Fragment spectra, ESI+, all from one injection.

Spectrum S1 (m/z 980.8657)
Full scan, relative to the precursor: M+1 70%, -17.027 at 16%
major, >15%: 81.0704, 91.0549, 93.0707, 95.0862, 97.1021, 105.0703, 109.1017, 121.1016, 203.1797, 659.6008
triacylglycerol; TG 60:6; C63H110O6; [M+NH4]+. Elutes at 15.0 min.
Peak assignments: 659.6008 = C43H79O4+; 203.1797 = C15H23+; 121.1016 = C9H13+; 109.1017 = C8H13+; 105.0703 = C8H9+; 97.1021 = C7H13+; 95.0862 = C7H11+; 93.0707 = C7H9+; 91.0549 = C7H7+; 81.0704 = C6H9+

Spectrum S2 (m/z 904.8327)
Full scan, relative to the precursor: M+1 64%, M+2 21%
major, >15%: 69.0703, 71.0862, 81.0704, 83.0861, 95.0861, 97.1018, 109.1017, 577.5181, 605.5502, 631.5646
Lipid: TG 54:2 (C57H106O6, [M+NH4]+). Elutes at 15.0 min.
Peak assignments: 605.5502 = C39H73O4+; 109.1017 = C8H13+; 97.1018 = C7H13+; 95.0861 = C7H11+; 83.0861 = C6H11+; 81.0704 = C6H9+; 71.0862 = C5H11+; 69.0703 = C5H9+

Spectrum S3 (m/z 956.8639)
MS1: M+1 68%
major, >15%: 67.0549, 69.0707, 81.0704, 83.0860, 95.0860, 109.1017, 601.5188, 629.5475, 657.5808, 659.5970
Lipid: TG 58:4 (C61H110O6, [M+NH4]+). Elutes at 15.0 min.
Peak assignments: 659.5970 = C43H79O4+; 601.5188 = C39H69O4+; 109.1017 = C8H13+; 95.0860 = C7H11+; 83.0860 = C6H11+; 81.0704 = C6H9+; 69.0707 = C5H9+; 67.0549 = C5H7+

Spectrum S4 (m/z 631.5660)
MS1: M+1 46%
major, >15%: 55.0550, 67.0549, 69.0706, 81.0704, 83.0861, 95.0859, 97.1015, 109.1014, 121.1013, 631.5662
Composition C41H75O4+; not identified further. Likely class: Glycerolipids. Estimated probability 0.99. Elutes at 15.0 min.
Peak assignments: 631.5662 = precursor; 121.1013 = C9H13+; 109.1014 = C8H13+; 97.1015 = C7H13+; 95.0859 = C7H11+; 83.0861 = C6H11+; 81.0704 = C6H9+; 69.0706 = C5H9+; 67.0549 = C5H7+; 55.0550 = C4H7+

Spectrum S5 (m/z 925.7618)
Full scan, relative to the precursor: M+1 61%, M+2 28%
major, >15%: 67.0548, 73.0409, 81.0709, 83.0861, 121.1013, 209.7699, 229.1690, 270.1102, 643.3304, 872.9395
Tentative composition C57H106KO6+. Elutes at 15.1 min.
Peak assignments: 270.1102 = C13H18O6+•; 121.1013 = C9H13+; 83.0861 = C6H11+; 81.0709 = C6H9+; 67.0548 = C5H7+

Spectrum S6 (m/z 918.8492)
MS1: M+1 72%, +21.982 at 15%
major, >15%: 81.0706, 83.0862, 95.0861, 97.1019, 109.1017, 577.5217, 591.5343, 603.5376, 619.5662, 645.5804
[M+NH4]+ of TG 55:2, C58H108O6 (rule-based lipid annotation). Elutes at 15.1 min.
Peak assignments: 619.5662 = C40H75O4+; 603.5376 = C39H71O4+; 577.5217 = C37H69O4+; 109.1017 = C8H13+; 97.1019 = C7H13+; 95.0861 = C7H11+; 83.0862 = C6H11+; 81.0706 = C6H9+

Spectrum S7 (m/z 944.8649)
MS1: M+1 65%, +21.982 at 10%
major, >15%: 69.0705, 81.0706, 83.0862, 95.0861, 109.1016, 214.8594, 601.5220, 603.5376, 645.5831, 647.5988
Composition C60H114NO6+; not identified further. Likely class: Glycerolipids. Estimated probability 0.99. Elutes at 15.1 min.
Peak assignments: 647.5988 = C42H79O4+; 645.5831 = C42H77O4+; 603.5376 = C39H71O4+; 601.5220 = C39H69O4+; 109.1016 = C8H13+; 95.0861 = C7H11+; 83.0862 = C6H11+; 81.0706 = C6H9+; 69.0705 = C5H9+

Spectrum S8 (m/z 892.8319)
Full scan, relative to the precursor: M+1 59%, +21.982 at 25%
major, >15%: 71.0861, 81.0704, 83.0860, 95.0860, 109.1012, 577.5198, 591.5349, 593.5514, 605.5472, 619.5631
Tentative composition C56H110NO6+. Elutes at 15.1 min.
Peak assignments: 593.5514 = C38H73O4+; 591.5349 = C38H71O4+; 577.5198 = C37H69O4+; 109.1012 = C8H13+; 95.0860 = C7H11+; 83.0860 = C6H11+; 81.0704 = C6H9+; 71.0861 = C5H11+

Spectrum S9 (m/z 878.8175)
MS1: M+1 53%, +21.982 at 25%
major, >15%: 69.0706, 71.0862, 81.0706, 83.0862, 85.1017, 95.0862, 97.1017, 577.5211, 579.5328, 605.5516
Lipid: TG 52:1 (C55H104O6, [M+NH4]+). Elutes at 15.2 min.
Peak assignments: 605.5516 = C39H73O4+; 577.5211 = C37H69O4+; 97.1017 = C7H13+; 95.0862 = C7H11+; 85.1017 = C6H13+; 83.0862 = C6H11+; 81.0706 = C6H9+; 71.0862 = C5H11+; 69.0706 = C5H9+

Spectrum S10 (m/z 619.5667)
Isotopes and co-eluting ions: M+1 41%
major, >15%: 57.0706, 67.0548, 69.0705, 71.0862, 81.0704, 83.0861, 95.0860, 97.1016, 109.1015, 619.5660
Composition C40H75O4+; not identified further. Likely class: Glycerolipids. Estimated probability 0.96. Co-elutes with S8, which gives this ion as a fragment: possibly formed in the source. Elutes at 15.2 min.
Peak assignments: 619.5660 = precursor; 109.1015 = C8H13+; 97.1016 = C7H13+; 95.0860 = C7H11+; 83.0861 = C6H11+; 81.0704 = C6H9+; 71.0862 = C5H11+; 69.0705 = C5H9+; 67.0548 = C5H7+; 57.0706 = C4H9+

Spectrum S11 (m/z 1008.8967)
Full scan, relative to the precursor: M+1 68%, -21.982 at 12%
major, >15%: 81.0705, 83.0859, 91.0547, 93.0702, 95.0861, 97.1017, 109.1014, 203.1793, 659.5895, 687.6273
Composition C65H118NO6+; not identified further. Likely class: Glycerolipids. Estimated probability 0.99. Elutes at 15.2 min.
Peak assignments: 659.5895 = C42H77NO4+•; 203.1793 = C15H23+; 109.1014 = C8H13+; 97.1017 = C7H13+; 95.0861 = C7H11+; 93.0702 = C7H9+; 91.0547 = C7H7+; 83.0859 = C6H11+; 81.0705 = C6H9+

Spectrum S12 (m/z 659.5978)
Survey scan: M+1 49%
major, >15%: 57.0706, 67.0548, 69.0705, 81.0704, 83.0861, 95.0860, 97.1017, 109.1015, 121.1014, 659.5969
C43H79O4+; most likely C43H80O5 as [M+H-H2O]+. No structure assigned. Likely class: Glycerolipids. Estimated probability 0.95. Elutes at 15.2 min.
Peak assignments: 659.5969 = precursor; 121.1014 = C9H13+; 109.1015 = C8H13+; 97.1017 = C7H13+; 95.0860 = C7H11+; 83.0861 = C6H11+; 81.0704 = C6H9+; 69.0705 = C5H9+; 67.0548 = C5H7+; 57.0706 = C4H9+

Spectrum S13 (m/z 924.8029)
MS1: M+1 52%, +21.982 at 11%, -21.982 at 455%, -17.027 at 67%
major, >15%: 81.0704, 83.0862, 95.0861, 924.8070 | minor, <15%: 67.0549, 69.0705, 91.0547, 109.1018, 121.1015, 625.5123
Composition C59H106NO6+; not identified further. Likely class: Glycerolipids. Estimated probability 0.99. Elutes at 15.2 min.
Peak assignments: 924.8070 = precursor; 121.1015 = C9H13+; 109.1018 = C8H13+; 95.0861 = C7H11+; 91.0547 = C7H7+; 83.0862 = C6H11+; 81.0704 = C6H9+; 69.0705 = C5H9+; 67.0549 = C5H7+

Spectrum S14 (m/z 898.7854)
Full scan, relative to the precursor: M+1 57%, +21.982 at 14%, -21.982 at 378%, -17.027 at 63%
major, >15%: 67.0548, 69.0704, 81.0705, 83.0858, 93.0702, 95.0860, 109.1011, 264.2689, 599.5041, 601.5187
Composition C57H104NO6+; not identified further. Likely class: Glycerolipids. Estimated probability 1.00. Elutes at 15.3 min.
Peak assignments: 601.5187 = C39H69O4+; 599.5041 = C39H67O4+; 264.2689 = C18H34N+; 109.1011 = C8H13+; 95.0860 = C7H11+; 93.0702 = C7H9+; 83.0858 = C6H11+; 81.0705 = C6H9+; 69.0704 = C5H9+; 67.0548 = C5H7+

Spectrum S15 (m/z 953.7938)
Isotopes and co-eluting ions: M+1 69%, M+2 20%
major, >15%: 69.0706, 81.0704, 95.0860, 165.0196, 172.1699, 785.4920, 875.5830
Tentative composition C59H110KO6+. Elutes at 15.3 min.
Peak assignments: 165.0196 = C8H5O4+; 95.0860 = C7H11+; 81.0704 = C6H9+; 69.0706 = C5H9+

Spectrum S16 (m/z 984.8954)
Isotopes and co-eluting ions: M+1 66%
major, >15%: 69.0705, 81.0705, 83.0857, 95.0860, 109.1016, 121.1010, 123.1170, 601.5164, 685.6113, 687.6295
C63H114O6, [M+NH4]+: TG 60:4 or an isomer (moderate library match). Compound class: triacylglycerol. Elutes at 15.4 min.
Peak assignments: 687.6295 = C45H83O4+; 123.1170 = C9H15+; 121.1010 = C9H13+; 109.1016 = C8H13+; 95.0860 = C7H11+

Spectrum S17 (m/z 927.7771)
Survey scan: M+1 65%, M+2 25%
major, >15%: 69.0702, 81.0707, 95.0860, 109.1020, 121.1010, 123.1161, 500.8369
Tentative composition C57H108KO6+. Elutes at 15.4 min.
Peak assignments: 121.1010 = C9H13+; 109.1020 = C8H13+; 95.0860 = C7H11+; 81.0707 = C6H9+; 69.0702 = C5H9+

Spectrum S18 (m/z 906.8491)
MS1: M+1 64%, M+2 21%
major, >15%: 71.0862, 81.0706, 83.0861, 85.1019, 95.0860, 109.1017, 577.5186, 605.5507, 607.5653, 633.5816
[M+NH4]+ of TG 54:1, C57H108O6 (rule-based lipid annotation). Elutes at 15.4 min.
Peak assignments: 633.5816 = C41H77O4+; 605.5507 = C39H73O4+; 109.1017 = C8H13+; 95.0860 = C7H11+; 85.1019 = C6H13+; 83.0861 = C6H11+; 81.0706 = C6H9+; 71.0862 = C5H11+

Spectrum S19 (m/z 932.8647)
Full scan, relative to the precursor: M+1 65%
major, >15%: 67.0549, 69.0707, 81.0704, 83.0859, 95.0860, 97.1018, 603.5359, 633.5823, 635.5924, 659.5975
Level 3: TG 56:2 | C59H110O6 | [M+NH4]+. Sum composition; the individual chains are not resolved. Elutes at 15.4 min.
Peak assignments: 659.5975 = C43H79O4+; 633.5823 = C41H77O4+; 603.5359 = C39H71O4+; 97.1018 = C7H13+; 95.0860 = C7H11+; 83.0859 = C6H11+; 81.0704 = C6H9+; 69.0707 = C5H9+; 67.0549 = C5H7+

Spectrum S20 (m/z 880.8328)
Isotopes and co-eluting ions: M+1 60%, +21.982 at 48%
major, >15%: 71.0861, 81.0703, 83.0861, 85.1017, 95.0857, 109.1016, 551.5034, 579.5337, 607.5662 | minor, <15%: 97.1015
[M+NH4]+ of TG 52:0, C55H106O6 (rule-based lipid annotation). Elutes at 15.4 min.
Peak assignments: 607.5662 = C39H75O4+; 551.5034 = C35H67O4+; 109.1016 = C8H13+; 97.1015 = C7H13+; 95.0857 = C7H11+; 85.1017 = C6H13+; 83.0861 = C6H11+; 81.0703 = C6H9+; 71.0861 = C5H11+

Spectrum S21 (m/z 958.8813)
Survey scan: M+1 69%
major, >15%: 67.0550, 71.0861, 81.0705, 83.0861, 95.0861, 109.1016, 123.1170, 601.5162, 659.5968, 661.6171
Lipid: TG 58:3 (C61H112O6, [M+NH4]+). Elutes at 15.4 min.
Peak assignments: 661.6171 = C43H81O4+; 123.1170 = C9H15+; 109.1016 = C8H13+; 95.0861 = C7H11+; 83.0861 = C6H11+; 81.0705 = C6H9+; 71.0861 = C5H11+; 67.0550 = C5H7+

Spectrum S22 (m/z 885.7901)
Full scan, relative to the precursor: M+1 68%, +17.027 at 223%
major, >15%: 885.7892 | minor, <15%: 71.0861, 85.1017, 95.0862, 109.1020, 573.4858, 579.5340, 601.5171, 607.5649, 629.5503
Tentative composition C55H106NaO6+. Elutes at 15.4 min.
Peak assignments: 885.7892 = precursor; 629.5503 = C39H74NaO4+; 607.5649 = C37H76NaO4+; 601.5171 = C37H70NaO4+; 579.5340 = C35H72NaO4+; 573.4858 = C35H66NaO4+; 109.1020 = C8H13+; 95.0862 = C7H11+; 85.1017 = C6H13+; 71.0861 = C5H11+

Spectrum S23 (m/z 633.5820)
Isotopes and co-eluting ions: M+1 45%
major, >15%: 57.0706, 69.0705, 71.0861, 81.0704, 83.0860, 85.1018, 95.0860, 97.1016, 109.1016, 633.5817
Tentative composition C41H77O4+. Elutes at 15.4 min.
Peak assignments: 633.5817 = precursor; 109.1016 = C8H13+; 97.1016 = C7H13+; 95.0860 = C7H11+; 85.1018 = C6H13+; 83.0860 = C6H11+; 81.0704 = C6H9+; 71.0861 = C5H11+; 69.0705 = C5H9+; 57.0706 = C4H9+

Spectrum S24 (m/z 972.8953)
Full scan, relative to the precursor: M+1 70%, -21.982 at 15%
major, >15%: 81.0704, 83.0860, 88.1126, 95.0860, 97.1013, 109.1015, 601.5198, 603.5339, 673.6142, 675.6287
Composition C62H118NO6+; not identified further. Likely class: Glycerolipids. Estimated probability 0.99. Elutes at 15.4 min.
Peak assignments: 675.6287 = C44H83O4+; 673.6142 = C44H81O4+; 601.5198 = C39H69O4+; 109.1015 = C8H13+; 97.1013 = C7H13+; 95.0860 = C7H11+; 83.0860 = C6H11+; 81.0704 = C6H9+

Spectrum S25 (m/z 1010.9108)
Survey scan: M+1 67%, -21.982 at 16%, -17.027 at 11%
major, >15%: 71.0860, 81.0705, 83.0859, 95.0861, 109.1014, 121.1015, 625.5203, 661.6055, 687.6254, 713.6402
Composition C65H120NO6+; not identified further. Likely class: Glycerolipids. Estimated probability 0.99. Elutes at 15.5 min.
Peak assignments: 661.6055 = C42H79NO4+•; 625.5203 = C41H69O4+; 121.1015 = C9H13+; 109.1014 = C8H13+; 95.0861 = C7H11+; 83.0859 = C6H11+; 81.0705 = C6H9+; 71.0860 = C5H11+

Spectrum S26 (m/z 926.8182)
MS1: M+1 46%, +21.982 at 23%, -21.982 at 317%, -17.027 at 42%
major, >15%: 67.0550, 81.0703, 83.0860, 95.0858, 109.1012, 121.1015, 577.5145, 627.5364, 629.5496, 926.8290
Composition C59H108NO6+; not identified further. Likely class: Glycerolipids. Estimated probability 1.00. Elutes at 15.5 min.
Peak assignments: 926.8290 = precursor; 627.5364 = C41H71O4+; 121.1015 = C9H13+; 109.1012 = C8H13+; 95.0858 = C7H11+; 83.0860 = C6H11+; 81.0703 = C6H9+; 67.0550 = C5H7+

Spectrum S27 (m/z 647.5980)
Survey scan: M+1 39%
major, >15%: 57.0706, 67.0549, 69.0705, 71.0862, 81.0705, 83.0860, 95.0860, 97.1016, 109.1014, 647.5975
Tentative composition C42H79O4+. Estimated probability 0.72. Elutes at 15.5 min.
Peak assignments: 647.5975 = precursor; 109.1014 = C8H13+; 97.1016 = C7H13+; 95.0860 = C7H11+; 83.0860 = C6H11+; 81.0705 = C6H9+; 71.0862 = C5H11+; 69.0705 = C5H9+; 67.0549 = C5H7+; 57.0706 = C4H9+

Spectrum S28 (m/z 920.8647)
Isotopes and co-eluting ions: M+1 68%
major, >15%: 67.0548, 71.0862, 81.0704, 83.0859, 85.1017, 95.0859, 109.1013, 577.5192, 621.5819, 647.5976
triacylglycerol; TG 55:1; C58H110O6; [M+NH4]+. Only the total of carbons and double bonds is known. Elutes at 15.5 min.
Peak assignments: 647.5976 = C42H79O4+; 621.5819 = C40H77O4+; 577.5192 = C37H69O4+; 109.1013 = C8H13+; 95.0859 = C7H11+; 85.1017 = C6H13+; 83.0859 = C6H11+; 81.0704 = C6H9+; 71.0862 = C5H11+; 67.0548 = C5H7+

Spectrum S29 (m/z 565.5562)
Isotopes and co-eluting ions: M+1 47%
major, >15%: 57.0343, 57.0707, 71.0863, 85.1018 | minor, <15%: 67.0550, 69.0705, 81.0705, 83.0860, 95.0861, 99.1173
Formula only (level 4): ion C37H73O3+; adduct uncertain. Elutes at 15.5 min.
Peak assignments: 99.1173 = C7H15+; 95.0861 = C7H11+; 85.1018 = C6H13+; 83.0860 = C6H11+; 81.0705 = C6H9+; 71.0863 = C5H11+; 69.0705 = C5H9+; 67.0550 = C5H7+; 57.0707 = C4H9+; 57.0343 = C3H5O+

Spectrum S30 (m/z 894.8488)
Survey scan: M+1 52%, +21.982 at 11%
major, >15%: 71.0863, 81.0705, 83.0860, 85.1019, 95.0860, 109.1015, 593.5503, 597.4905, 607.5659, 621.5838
Level 3: TG 53:0 | C56H108O6 | [M+NH4]+. Elutes at 15.6 min.
Peak assignments: 621.5838 = C40H77O4+; 607.5659 = C39H75O4+; 593.5503 = C38H73O4+; 109.1015 = C8H13+; 95.0860 = C7H11+; 85.1019 = C6H13+; 83.0860 = C6H11+; 81.0705 = C6H9+; 71.0863 = C5H11+

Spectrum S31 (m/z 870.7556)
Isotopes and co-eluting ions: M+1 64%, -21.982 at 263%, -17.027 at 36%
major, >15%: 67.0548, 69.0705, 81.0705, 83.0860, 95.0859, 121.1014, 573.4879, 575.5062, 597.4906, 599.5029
Tentative composition C55H100NO6+. Elutes at 15.6 min.
Peak assignments: 597.4906 = C39H65O4+; 575.5062 = C37H67O4+; 573.4879 = C37H65O4+; 121.1014 = C9H13+; 95.0859 = C7H11+; 83.0860 = C6H11+; 81.0705 = C6H9+; 69.0705 = C5H9+; 67.0548 = C5H7+

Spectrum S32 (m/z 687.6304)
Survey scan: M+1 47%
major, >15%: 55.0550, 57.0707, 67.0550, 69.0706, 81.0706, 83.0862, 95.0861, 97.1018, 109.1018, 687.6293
C45H83O4+; most likely C45H84O5 as [M+H-H2O]+. No structure assigned. Likely class: Glycerolipids. Estimated probability 0.93. Elutes at 15.6 min.
Peak assignments: 687.6293 = precursor; 109.1018 = C8H13+; 97.1018 = C7H13+; 95.0861 = C7H11+; 83.0862 = C6H11+; 81.0706 = C6H9+; 69.0706 = C5H9+; 67.0550 = C5H7+; 57.0707 = C4H9+; 55.0550 = C4H7+

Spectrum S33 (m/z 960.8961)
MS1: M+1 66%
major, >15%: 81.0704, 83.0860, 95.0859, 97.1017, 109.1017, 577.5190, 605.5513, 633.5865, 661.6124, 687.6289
triacylglycerol; TG 58:2; C61H114O6; [M+NH4]+. Elutes at 15.6 min.
Peak assignments: 687.6289 = C45H83O4+; 633.5865 = C41H77O4+; 605.5513 = C39H73O4+; 577.5190 = C37H69O4+; 109.1017 = C8H13+; 97.1017 = C7H13+; 95.0859 = C7H11+; 83.0860 = C6H11+; 81.0704 = C6H9+

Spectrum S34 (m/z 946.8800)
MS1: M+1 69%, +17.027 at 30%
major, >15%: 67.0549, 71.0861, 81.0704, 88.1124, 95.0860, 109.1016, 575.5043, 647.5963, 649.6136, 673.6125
Composition C60H116NO6+; not identified further. Likely class: Glycerolipids. Estimated probability 0.95. Elutes at 15.6 min.
Peak assignments: 649.6136 = C42H81O4+; 575.5043 = C37H67O4+; 109.1016 = C8H13+; 95.0860 = C7H11+; 81.0704 = C6H9+; 71.0861 = C5H11+; 67.0549 = C5H7+

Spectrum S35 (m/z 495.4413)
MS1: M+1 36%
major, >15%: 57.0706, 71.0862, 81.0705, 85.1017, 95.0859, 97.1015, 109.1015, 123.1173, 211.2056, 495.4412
Composition C31H59O4+; not identified further. Likely class: Glycerolipids. Estimated probability 1.00. Elutes at 15.6 min.
Peak assignments: 495.4412 = precursor; 211.2056 = C14H27O+; 123.1173 = C9H15+; 109.1015 = C8H13+; 97.1015 = C7H13+; 95.0859 = C7H11+; 85.1017 = C6H13+; 81.0705 = C6H9+; 71.0862 = C5H11+; 57.0706 = C4H9+

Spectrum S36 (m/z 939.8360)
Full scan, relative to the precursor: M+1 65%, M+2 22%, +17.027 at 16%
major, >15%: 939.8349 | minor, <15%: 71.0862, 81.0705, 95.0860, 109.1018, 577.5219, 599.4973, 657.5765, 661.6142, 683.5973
Tentative composition C59H112NaO6+. Elutes at 15.7 min.
Peak assignments: 939.8349 = precursor; 683.5973 = C43H80NaO4+; 577.5219 = C37H69O4+; 109.1018 = C8H13+; 95.0860 = C7H11+; 81.0705 = C6H9+; 71.0862 = C5H11+

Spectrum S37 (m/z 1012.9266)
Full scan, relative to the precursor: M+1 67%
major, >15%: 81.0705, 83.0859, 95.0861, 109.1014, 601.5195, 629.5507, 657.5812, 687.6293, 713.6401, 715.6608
triacylglycerol; TG 62:4; C65H118O6; [M+NH4]+. Sum composition; the individual chains are not resolved. Elutes at 15.7 min.
Peak assignments: 715.6608 = C47H87O4+; 687.6293 = C45H83O4+; 657.5812 = C43H77O4+; 629.5507 = C41H73O4+; 601.5195 = C39H69O4+; 109.1014 = C8H13+; 95.0861 = C7H11+; 83.0859 = C6H11+; 81.0705 = C6H9+

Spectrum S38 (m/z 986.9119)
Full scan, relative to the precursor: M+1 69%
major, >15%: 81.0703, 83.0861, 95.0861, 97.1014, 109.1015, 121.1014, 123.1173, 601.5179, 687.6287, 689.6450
Lipid: TG 60:3 (C63H116O6, [M+NH4]+). Elutes at 15.8 min.
Peak assignments: 689.6450 = C45H85O4+; 687.6287 = C45H83O4+; 123.1173 = C9H15+; 121.1014 = C9H13+; 109.1015 = C8H13+; 97.1014 = C7H13+; 95.0861 = C7H11+; 83.0861 = C6H11+; 81.0703 = C6H9+

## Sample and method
Sample origin: Mus musculus
Instrument: Thermo Q Exactive HF-X Orbitrap
Preparation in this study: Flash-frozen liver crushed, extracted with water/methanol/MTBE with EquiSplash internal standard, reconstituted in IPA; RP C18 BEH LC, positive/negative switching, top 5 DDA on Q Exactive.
This injection: material: liver; genotype: p53 K316P mutant; extract: water/methanol/MTBE liquid-liquid partition; method: reversed phase C18 lipidomics, positive/negative switching; strain: C57BL/6J
Data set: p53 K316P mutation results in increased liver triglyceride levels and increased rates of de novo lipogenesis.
